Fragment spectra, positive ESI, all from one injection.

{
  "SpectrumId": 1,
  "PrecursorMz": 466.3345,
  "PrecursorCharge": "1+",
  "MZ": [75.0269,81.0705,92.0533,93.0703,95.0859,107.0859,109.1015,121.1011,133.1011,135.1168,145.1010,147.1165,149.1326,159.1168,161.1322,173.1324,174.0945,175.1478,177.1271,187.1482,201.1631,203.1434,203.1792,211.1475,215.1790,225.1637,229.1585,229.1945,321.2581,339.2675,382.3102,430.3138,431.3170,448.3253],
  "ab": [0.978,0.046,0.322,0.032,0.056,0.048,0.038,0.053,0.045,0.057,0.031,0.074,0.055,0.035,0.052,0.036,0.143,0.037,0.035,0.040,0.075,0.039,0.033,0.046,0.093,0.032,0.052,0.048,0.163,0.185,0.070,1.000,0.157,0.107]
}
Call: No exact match. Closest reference: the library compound, CSCCCNC(=O)CCC(C)C1CCC2C3C(O)CC4CC(O)CCC4(C)C3CCC12C ([M+H]+ 480.3506), shifted by -14.0157 (-CH2). That gives C27H47NO3S ([M+H]+). Likely change: one CH2 fewer (demethylated form or lower homolog). The formula is firmer than the structure. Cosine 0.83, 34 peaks. RT 5.9 min.
Peaks:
75.0269 C3H7S+
92.0533 C3H10NS+
93.0703 C7H9+
107.0859 C8H11+
121.1011 C9H13+
133.1011 C10H13+
135.1168 C10H15+
145.1010 C11H13+
147.1165 C11H15+
149.1326 C11H17+
159.1168 C12H15+
161.1322 C12H17+
173.1324 C13H17+
174.0945 C8H16NOS+
175.1478 C13H19+
177.1271 C12H17O+
187.1482 C14H19+
201.1631 C15H21+
211.1475 C16H19+
215.1790 C16H23+
225.1637 C17H21+
229.1585 C16H21O+
229.1945 C17H25+
321.2581 C24H33+
339.2675 C24H35O+
382.3102 C26H40NO+ loss of CH8O2S
430.3138 C27H44NOS+ loss of 2 H2O
448.3253 C27H46NO2S+ loss of H2O

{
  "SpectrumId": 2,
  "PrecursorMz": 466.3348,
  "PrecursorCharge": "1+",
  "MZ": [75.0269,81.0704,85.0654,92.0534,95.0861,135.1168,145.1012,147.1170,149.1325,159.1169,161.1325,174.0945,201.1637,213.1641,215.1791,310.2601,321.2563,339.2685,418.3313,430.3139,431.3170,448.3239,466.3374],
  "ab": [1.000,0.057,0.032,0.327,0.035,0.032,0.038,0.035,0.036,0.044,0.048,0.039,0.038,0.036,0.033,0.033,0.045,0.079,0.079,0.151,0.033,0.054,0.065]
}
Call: Ion C27H48NO3S+, likely [M+H]+ of C27H47NO3S; structure open. RT 5.3 min.
Ranked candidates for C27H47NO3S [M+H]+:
CSCCNC(=O)CCC(C)C1CCC2C3CCC4CC(O)CCC4(C)C3CC(O)C12C: 16%
CSCCNC(=O)CCC(C)C1CCC2C3C(O)CC4CC(O)CCC4(C)C3CCC12C: 11%
CSCCNC(=O)CCC(C)C1CCC2C3CC(O)C4CC(O)CCC4(C)C3CCC12C (in silico): 3%
other: 70%
Peaks:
75.0269 C3H7S+
81.0704 C6H9+
92.0534 C3H10NS+
159.1169 C12H15+
161.1325 C12H17+
339.2685 C24H35O+
418.3313 C26H44NO3+ loss of CH4S
430.3139 C27H44NOS+ loss of 2 H2O
448.3239 C27H46NO2S+ loss of H2O
466.3374 C27H48NO3S+ precursor

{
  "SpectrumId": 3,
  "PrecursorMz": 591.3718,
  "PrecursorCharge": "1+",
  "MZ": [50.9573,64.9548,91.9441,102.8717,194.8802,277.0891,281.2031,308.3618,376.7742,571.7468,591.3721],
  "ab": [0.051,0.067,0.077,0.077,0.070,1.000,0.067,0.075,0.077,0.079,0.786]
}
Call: No annotation. RT 6.0 min.

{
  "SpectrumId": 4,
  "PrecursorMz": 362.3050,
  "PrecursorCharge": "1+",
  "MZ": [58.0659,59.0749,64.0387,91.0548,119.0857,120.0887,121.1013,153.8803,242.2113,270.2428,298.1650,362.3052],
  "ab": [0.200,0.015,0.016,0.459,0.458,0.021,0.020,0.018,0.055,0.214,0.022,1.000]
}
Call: Composition C23H40NO2+; not identified further. RT 5.0 min.
Peaks:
58.0659 C3H8N+
91.0548 C7H7+
119.0857 C9H11+
121.1013 C9H13+
242.2113 C14H28NO2+
270.2428 C16H32NO2+ loss of C7H8
362.3052 C23H40NO2+ precursor

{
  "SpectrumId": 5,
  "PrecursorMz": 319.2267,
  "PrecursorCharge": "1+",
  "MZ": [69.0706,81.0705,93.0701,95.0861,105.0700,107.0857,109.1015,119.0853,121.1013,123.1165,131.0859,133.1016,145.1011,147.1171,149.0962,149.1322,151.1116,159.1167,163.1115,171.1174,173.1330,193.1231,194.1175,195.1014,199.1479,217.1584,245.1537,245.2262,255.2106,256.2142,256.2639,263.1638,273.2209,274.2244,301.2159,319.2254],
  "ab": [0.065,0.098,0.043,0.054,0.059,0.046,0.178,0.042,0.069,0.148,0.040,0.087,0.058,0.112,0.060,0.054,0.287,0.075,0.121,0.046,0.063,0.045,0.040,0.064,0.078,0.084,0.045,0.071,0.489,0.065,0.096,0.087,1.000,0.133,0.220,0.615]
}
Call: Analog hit: 7-hydroxy-1,4a-dimethyl-9-oxo-7-propan-2-yl-2,3,4,4b,5,6,10,10a-octahydrophenanthrene-1-carboxylic acid | CC(C)C1(O)C=C2C(=O)CC3C(C)(C(=O)O)CCCC3(C)C2CC1 | [M+H-H2O]+ | delta +2.0157 | +H2. That gives C20H31O3+. The scaffold is a hypothesis. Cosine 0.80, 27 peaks. RT 5.1 min.
Peaks:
81.0705 C6H9+
93.0701 C7H9+
95.0861 C7H11+
107.0857 C8H11+
109.1015 C8H13+
119.0853 C9H11+
121.1013 C9H13+
123.1165 C9H15+
133.1016 C10H13+
145.1011 C11H13+
147.1171 C11H15+
149.0962 C10H13O+
149.1322 C11H17+
151.1116 C10H15O+
159.1167 C12H15+
163.1115 C11H15O+
173.1330 C13H17+
199.1479 C15H19+
217.1584 C15H21O+
245.1537 C16H21O2+ loss of C4H10O
245.2262 C18H29+ loss of C2H2O3
255.2106 C19H27+ loss of CH2O2 + H2O
263.1638 C16H23O3+ loss of C4H8
273.2209 C19H29O+ loss of CH2O2
301.2159 C20H29O2+ loss of H2O
319.2254 C20H31O3+ precursor

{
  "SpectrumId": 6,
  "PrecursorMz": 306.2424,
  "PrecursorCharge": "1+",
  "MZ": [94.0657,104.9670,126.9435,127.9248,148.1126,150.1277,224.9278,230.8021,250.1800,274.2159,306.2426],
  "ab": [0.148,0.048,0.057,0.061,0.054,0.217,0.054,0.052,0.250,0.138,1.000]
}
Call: Composition C19H32NO2+; not identified further. RT 7.6 min.
Peaks:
94.0657 C6H8N+
148.1126 C10H14N+
150.1277 C10H16N+
250.1800 C15H24NO2+ loss of C4H8
274.2159 C18H28NO+ loss of CH4O
306.2426 C19H32NO2+ precursor

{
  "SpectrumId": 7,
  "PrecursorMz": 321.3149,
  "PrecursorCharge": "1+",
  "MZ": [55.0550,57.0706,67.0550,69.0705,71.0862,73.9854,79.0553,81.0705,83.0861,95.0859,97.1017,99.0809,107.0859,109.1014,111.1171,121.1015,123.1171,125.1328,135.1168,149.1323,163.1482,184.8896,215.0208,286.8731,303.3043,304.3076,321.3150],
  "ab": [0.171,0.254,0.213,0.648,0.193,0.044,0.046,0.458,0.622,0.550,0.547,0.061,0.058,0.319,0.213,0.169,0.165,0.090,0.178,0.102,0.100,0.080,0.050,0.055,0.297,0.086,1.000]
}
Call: Composition C22H41O+; not identified further. Likely class: Fatty Acyls. RT 9.0 min.
Peaks:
55.0550 C4H7+
57.0706 C4H9+
67.0550 C5H7+
69.0705 C5H9+
71.0862 C5H11+
79.0553 C6H7+
81.0705 C6H9+
83.0861 C6H11+
95.0859 C7H11+
97.1017 C7H13+
99.0809 C6H11O+
107.0859 C8H11+
109.1014 C8H13+
111.1171 C8H15+
121.1015 C9H13+
123.1171 C9H15+
125.1328 C9H17+
135.1168 C10H15+
149.1323 C11H17+
163.1482 C12H19+
303.3043 C22H39+ loss of H2O
321.3150 C22H41O+ precursor

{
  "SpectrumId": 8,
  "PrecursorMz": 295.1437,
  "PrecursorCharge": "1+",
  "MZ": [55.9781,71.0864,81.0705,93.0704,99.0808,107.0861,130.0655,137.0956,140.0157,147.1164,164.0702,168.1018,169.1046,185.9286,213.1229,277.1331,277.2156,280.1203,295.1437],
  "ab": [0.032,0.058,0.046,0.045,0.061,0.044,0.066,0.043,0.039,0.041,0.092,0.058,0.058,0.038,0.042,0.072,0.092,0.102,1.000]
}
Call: Tentative composition C18H19N2O2+. RT 4.8 min.
Peaks:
71.0864 C5H11+
81.0705 C6H9+
93.0704 C7H9+
99.0808 C6H11O+
107.0861 C8H11+
130.0655 C9H8N+
137.0956 C9H13O+
147.1164 C11H15+
164.0702 C9H10NO2+
168.1018 C9H14NO2+
277.1331 C18H17N2O+ loss of H2O
280.1203 C17H16N2O2+•
295.1437 C18H19N2O2+ precursor

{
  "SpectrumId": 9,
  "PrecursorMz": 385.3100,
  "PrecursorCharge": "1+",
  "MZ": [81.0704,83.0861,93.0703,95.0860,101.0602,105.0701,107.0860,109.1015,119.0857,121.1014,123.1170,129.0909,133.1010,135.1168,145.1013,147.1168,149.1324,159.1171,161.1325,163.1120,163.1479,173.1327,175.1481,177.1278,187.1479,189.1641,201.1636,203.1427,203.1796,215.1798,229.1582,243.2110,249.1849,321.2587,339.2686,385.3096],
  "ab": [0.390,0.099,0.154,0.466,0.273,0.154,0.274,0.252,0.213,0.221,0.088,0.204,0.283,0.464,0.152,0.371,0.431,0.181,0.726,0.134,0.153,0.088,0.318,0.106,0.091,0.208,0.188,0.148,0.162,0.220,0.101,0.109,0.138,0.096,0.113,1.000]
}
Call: Composition C26H41O2+; not identified further. RT 6.4 min.
Peaks:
81.0704 C6H9+
83.0861 C6H11+
93.0703 C7H9+
95.0860 C7H11+
101.0602 C5H9O2+
105.0701 C8H9+
107.0860 C8H11+
109.1015 C8H13+
119.0857 C9H11+
121.1014 C9H13+
123.1170 C9H15+
129.0909 C7H13O2+
133.1010 C10H13+
135.1168 C10H15+
145.1013 C11H13+
147.1168 C11H15+
149.1324 C11H17+
159.1171 C12H15+
161.1325 C12H17+
163.1120 C11H15O+
163.1479 C12H19+
173.1327 C13H17+
175.1481 C13H19+
177.1278 C12H17O+
187.1479 C14H19+
189.1641 C14H21+
201.1636 C15H21+
203.1427 C14H19O+
203.1796 C15H23+
215.1798 C16H23+
229.1582 C16H21O+
243.2110 C18H27+
249.1849 C16H25O2+
321.2587 C24H33+ loss of C2H8O2
339.2686 C24H35O+ loss of C2H6O
385.3096 C26H41O2+ precursor

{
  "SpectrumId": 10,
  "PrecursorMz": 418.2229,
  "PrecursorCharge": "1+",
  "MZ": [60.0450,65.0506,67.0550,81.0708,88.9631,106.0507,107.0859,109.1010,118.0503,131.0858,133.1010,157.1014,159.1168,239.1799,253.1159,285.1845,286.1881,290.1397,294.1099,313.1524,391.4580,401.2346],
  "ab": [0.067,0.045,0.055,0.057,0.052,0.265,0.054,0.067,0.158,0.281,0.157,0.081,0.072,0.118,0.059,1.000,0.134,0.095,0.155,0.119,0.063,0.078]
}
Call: Composition C23H32NO6+; not identified further. Likely class: Prenol lipids. RT 4.4 min.
Peaks:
60.0450 C2H6NO+
67.0550 C5H7+
81.0708 C6H9+
106.0507 C3H8NO3+
107.0859 C8H11+
109.1010 C8H13+
118.0503 C4H8NO3+
131.0858 C10H11+
133.1010 C10H13+
157.1014 C12H13+
159.1168 C12H15+
239.1799 C18H23+
285.1845 C19H25O2+
290.1397 C16H20NO4+
294.1099 C15H18O6+•
313.1524 C15H23NO6+•

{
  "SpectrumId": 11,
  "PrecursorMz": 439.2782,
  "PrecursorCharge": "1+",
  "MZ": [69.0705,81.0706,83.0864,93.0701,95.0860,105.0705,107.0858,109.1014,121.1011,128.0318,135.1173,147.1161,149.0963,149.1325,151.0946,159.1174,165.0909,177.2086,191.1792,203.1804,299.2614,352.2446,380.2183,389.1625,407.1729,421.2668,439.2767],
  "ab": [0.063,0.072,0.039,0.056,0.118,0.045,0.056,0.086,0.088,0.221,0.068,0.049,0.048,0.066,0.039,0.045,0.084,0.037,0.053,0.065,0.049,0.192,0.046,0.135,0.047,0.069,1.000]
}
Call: Ion C21H40N2NaO6+, likely [M+Na]+ of C21H40N2O6; structure open. RT 6.0 min.
Ranked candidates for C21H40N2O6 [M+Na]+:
CCCCCCCCCCCCCC(O)CC(=O)NCC(=O)NC(CO)C(=O)O (in silico): 9%
CC(C)CCCCCCCCCCC(O)CC(=O)NCC(=O)NC(CO)C(=O)O (in silico): 7%
other: 84%
Peaks:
69.0705 C5H9+
81.0706 C6H9+
83.0864 C6H11+
93.0701 C7H9+
95.0860 C7H11+
105.0705 C8H9+
107.0858 C8H11+
109.1014 C8H13+
121.1011 C9H13+
128.0318 C3H7NNaO3+
135.1173 C10H15+
147.1161 C11H15+
149.0963 C10H13O+
149.1325 C11H17+
159.1174 C12H15+
165.0909 C10H13O2+
191.1792 C14H23+
203.1804 C15H23+
421.2668 C21H38N2NaO5+ loss of H2O
439.2767 C21H40N2NaO6+ precursor

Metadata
Organism or sample type: Rattus norvegicus
Mass spectrometer: Q Exactive
This injection: method: C18 reverse phase, positive mode, Q Exactive; extract: methanol-water methanol-water (1:1); treatment: prebiotic diet (GOS and polydextrose); time: time point 2; material: feces; latitude and longitude as deposited: 42.06 N, 87.67 W; strain: Sprague Dawley
Study: ONR Primary - Stool and Plasma
